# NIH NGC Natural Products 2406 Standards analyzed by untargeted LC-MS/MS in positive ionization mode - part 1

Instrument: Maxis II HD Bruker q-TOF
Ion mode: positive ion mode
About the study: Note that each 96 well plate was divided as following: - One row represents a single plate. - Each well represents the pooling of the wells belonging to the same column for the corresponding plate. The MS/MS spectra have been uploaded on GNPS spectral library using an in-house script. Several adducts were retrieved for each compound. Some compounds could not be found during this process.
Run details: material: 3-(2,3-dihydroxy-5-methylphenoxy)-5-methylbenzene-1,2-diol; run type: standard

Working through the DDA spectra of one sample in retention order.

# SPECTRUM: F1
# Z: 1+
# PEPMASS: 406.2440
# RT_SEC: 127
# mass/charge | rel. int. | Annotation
406.246 | 100 | precursor
389.241 | 7 | 
388.230 | 27 | C19H34NO7+
344.278 | 1 | 
270.069 | 2 | 
261.014 | 2 | 
258.039 | 1 | 
257.150 | 2 | 
245.141 | 4 | C12H21O5+
237.152 | 7 | 
236.150 | 53 | C10H22NO5+
200.119 | 1 | 
194.014 | 3 | 
189.113 | 3 | C9H17O4+
144.099 | 2 | 
125.101 | 3 | 
97.101 | 3 | C7H13+
79.021 | 2 | 
ID: C19H36NO8+; most likely C19H35NO8 as [M+H]+. No structure assigned.

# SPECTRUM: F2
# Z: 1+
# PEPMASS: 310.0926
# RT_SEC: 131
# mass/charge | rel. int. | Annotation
222.046 | 5 | 
221.045 | 100 | C11H9O5+
206.021 | 2 | 
193.050 | 4 | C10H9O4+
178.027 | 3 | 
166.059 | 8 | 
165.055 | 69 | C9H9O3+
150.032 | 7 | 
135.045 | 2 | 
133.028 | 14 | C8H5O2+
122.035 | 6 | 
105.035 | 3 | 
77.038 | 3 | 
ID: Composition C14H16NO7+; not identified further.

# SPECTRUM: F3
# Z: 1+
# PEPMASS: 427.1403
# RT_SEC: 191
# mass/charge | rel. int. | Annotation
427.137 | 48 | precursor
410.131 | 17 | 
409.128 | 100 | C23H21O7+
391.124 | 3 | 
382.136 | 14 | 
381.133 | 59 | C22H21O6+
380.126 | 3 | 
364.129 | 4 | 
321.027 | 3 | 
308.073 | 11 | 
307.056 | 19 | 
304.073 | 3 | 
297.077 | 3 | 
293.036 | 4 | 
279.061 | 10 | 
251.070 | 6 | C16H11O3+
223.076 | 4 | 
177.092 | 3 | 
ID: C23H23O8+; most likely C23H22O8 as [M+H]+. No structure assigned.

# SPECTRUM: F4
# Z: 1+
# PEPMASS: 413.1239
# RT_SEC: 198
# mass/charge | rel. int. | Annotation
396.114 | 5 | 
395.112 | 30 | C22H19O7+
368.119 | 17 | 
367.117 | 100 | C21H19O6+
349.107 | 10 | C21H17O5+
339.121 | 3 | 
334.081 | 10 | 
333.074 | 4 | 
321.112 | 4 | 
319.059 | 4 | 
305.081 | 3 | 
294.051 | 19 | 
293.041 | 3 | 
266.056 | 6 | 
265.049 | 13 | C16H9O4+
238.060 | 3 | 
163.038 | 4 | C9H7O3+
149.022 | 3 | 
ID: Best structure, with high confidence: Austocystin D, CC(C)(O)CCc1ccc(O)c2c(=O)c3c(O)c4c(cc3oc12)OC1OC=CC41O (C22H20O8, [M+H]+).
Structure candidates for C22H20O8 [M+H]+, most likely first: Austocystin D, CC(C)(O)CCc1ccc(O)c2c(=O)c3c(O)c4c(cc3oc12)OC1OC=CC41O: 100%; none of these: 0%

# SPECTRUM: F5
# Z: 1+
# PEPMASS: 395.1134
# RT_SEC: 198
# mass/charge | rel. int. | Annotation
395.111 | 15 | precursor
368.117 | 15 | 
367.115 | 100 | C21H19O6+
349.107 | 13 | C21H17O5+
334.083 | 9 | 
333.079 | 3 | 
319.063 | 5 | C19H11O5+
307.058 | 3 | 
295.046 | 3 | 
294.051 | 29 | 
293.112 | 3 | 
279.063 | 4 | 
266.054 | 7 | 
265.049 | 26 | C16H9O4+
238.060 | 5 | 
236.090 | 3 | 
163.039 | 7 | C9H7O3+
149.025 | 4 | 
ID: Best structure, with high confidence: Austocystin D, CC(C)(O)CCc1ccc(O)c2c(=O)c3c(O)c4c(cc3oc12)OC1OC=CC41O (C22H20O8, [M+H-H2O]+).
Structure candidates for C22H20O8 [M+H-H2O]+, most likely first: Austocystin D, CC(C)(O)CCc1ccc(O)c2c(=O)c3c(O)c4c(cc3oc12)OC1OC=CC41O: 100%; none of these: 0%

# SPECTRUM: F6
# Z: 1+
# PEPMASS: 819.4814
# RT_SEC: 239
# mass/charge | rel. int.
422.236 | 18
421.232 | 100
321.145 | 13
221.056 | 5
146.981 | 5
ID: Composition C36H78NaO14P2+; not identified further.

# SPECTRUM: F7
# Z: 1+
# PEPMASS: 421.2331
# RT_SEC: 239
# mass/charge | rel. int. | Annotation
421.232 | 100 | precursor
321.141 | 32 | C12H27NaO6P+
292.179 | 7 | 
265.980 | 4 | 
241.173 | 5 | 
221.055 | 12 | C6H15NaO5P+
164.994 | 4 | 
146.980 | 12 | C2H5NaO4P+
141.088 | 6 | C6H14NaO2+
ID: C18H39NaO7P+; most likely C18H39O7P as [M+Na]+. No structure assigned.
Structure candidates for C18H39O7P [M+Na]+, most likely first: Tri(butoxyethyl)phosphate, CCCCOCCOP(=O)(OCCOCCCC)OCCOCCCC: 32%; tris[2-(2-methylpropoxy)ethyl] phosphate, CC(C)COCCOP(=O)(OCCOCC(C)C)OCCOCC(C)C: 20%; tris(6-hydroxyhexyl) phosphate, O=P(OCCCCCCO)(OCCCCCCO)OCCCCCCO: 4%; tris(2-butan-2-yloxyethyl) phosphate, CCC(C)OCCOP(=O)(OCCOC(C)CC)OCCOC(C)CC: 4%; none of these: 40%

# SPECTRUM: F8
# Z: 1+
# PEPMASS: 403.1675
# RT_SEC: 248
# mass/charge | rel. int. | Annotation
375.178 | 3 | 
281.054 | 2 | 
213.033 | 4 | 
212.991 | 2 | 
209.121 | 2 | 
201.008 | 10 | C12H6ClO+
200.019 | 8 | 
199.014 | 100 | C9H8ClO3+
197.001 | 24 | C9H6ClO3+
196.968 | 3 | 
171.017 | 6 | 
137.096 | 2 | 
135.080 | 3 | 
111.082 | 2 | 
105.072 | 3 | 
95.088 | 2 | 
ID: Composition C23H28ClO4+; not identified further.

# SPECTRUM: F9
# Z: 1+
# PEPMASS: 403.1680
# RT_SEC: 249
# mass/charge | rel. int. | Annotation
347.136 | 7 | 
269.175 | 5 | C15H25O4+
262.228 | 7 | 
201.010 | 11 | C12H6ClO+
199.015 | 100 | C9H8ClO3+
197.001 | 28 | C9H6ClO3+
193.086 | 5 | C11H13O3+
191.067 | 6 | 
181.001 | 4 | 
161.133 | 6 | C12H17+
155.021 | 5 | 
147.080 | 9 | C10H11O+
141.009 | 7 | C7H6ClO+
133.101 | 5 | C10H13+
115.034 | 6 | 
93.059 | 8 | 
ID: Composition C23H28ClO4+; not identified further.
